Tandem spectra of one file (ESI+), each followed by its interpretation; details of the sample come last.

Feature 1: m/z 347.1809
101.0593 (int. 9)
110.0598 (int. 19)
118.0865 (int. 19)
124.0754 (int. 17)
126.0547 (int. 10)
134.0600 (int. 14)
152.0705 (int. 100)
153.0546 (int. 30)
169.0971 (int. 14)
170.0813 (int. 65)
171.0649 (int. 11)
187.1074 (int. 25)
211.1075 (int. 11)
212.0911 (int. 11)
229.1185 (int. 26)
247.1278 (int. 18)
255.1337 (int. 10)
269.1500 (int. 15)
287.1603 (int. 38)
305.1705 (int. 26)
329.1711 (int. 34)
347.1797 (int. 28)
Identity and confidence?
Ion formula probably C15H27N2O7+. tR 2.2 min.
Fragment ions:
m/z 101.0593 C5H9O2+
m/z 110.0598 C6H8NO+
m/z 118.0865 C5H12NO2+
m/z 124.0754 C7H10NO+
m/z 126.0547 C6H8NO2+
m/z 134.0600 C8H8NO+
m/z 152.0705 C8H10NO2+
m/z 153.0546 C8H9O3+
m/z 169.0971 C8H13N2O2+
m/z 170.0813 C8H12NO3+
m/z 171.0649 C8H11O4+
m/z 187.1074 C8H15N2O3+
m/z 211.1075 C10H15N2O3+
m/z 212.0911 C10H14NO4+
m/z 229.1185 C10H17N2O4+
m/z 247.1278 C10H19N2O5+
m/z 255.1337 C12H19N2O4+
m/z 269.1500 C13H21N2O4+
m/z 287.1603 C13H23N2O5+
m/z 305.1705 C13H25N2O6+
m/z 329.1711 C15H25N2O6+
m/z 347.1797 C15H27N2O7+ precursor

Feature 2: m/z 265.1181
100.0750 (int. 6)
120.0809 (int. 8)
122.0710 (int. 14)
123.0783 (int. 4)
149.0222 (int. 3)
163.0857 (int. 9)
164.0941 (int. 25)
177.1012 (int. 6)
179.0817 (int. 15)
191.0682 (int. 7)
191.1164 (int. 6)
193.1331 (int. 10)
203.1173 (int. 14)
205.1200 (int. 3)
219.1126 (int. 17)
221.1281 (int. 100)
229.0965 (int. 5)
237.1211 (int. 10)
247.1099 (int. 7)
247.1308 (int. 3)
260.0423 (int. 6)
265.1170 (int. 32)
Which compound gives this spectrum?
Ion C13H17N2O4+, likely [M+H]+ of C13H16N2O4; structure open. tR 2.2 min.
Fragment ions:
m/z 100.0750 C5H10NO+
m/z 120.0809 C8H10N+
m/z 163.0857 C9H11N2O+
m/z 164.0941 C9H12N2O+•
m/z 177.1012 C10H13N2O+
m/z 179.0817 C9H11N2O2+
m/z 193.1331 C11H17N2O+
m/z 203.1173 C12H15N2O+
m/z 219.1126 C12H15N2O2+
m/z 221.1281 C12H17N2O2+
m/z 229.0965 C13H13N2O2+
m/z 265.1170 C13H17N2O4+ precursor

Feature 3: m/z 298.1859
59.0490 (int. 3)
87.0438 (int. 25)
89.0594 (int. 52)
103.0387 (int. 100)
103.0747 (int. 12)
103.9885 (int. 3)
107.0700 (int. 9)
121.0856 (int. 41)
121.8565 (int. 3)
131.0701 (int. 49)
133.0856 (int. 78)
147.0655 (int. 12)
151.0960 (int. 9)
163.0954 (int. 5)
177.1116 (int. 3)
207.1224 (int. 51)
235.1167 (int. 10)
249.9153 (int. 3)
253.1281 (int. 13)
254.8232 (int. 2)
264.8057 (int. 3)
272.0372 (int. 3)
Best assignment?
Ion C12H28NO7+, likely [M+NH4]+ of C12H24O7; structure open. Class: Carboxylic acids and derivatives. tR 2.9 min.
Ranked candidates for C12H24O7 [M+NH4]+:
CCOC(=O)COCCOCCOCCOCCO: 48%
not listed: 52%
Fragment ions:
m/z 87.0438 C4H7O2+
m/z 89.0594 C4H9O2+
m/z 103.0387 C4H7O3+
m/z 103.0747 C5H11O2+
m/z 107.0700 C4H11O3+
m/z 121.0856 C5H13O3+
m/z 131.0701 C6H11O3+
m/z 133.0856 C6H13O3+
m/z 147.0655 C6H11O4+
m/z 151.0960 C6H15O4+
m/z 163.0954 C7H15O4+
m/z 207.1224 C9H19O5+
m/z 235.1167 C10H19O6+
m/z 253.1281 C10H21O7+

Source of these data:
Source given for the study: environmental samples
MS platform: Q Exactive
Preparation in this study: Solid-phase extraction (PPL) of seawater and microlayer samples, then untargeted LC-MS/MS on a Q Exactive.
Extract: solid-phase extraction (PPL)
Material: filter
Setting: seaspray mesocosm
Project: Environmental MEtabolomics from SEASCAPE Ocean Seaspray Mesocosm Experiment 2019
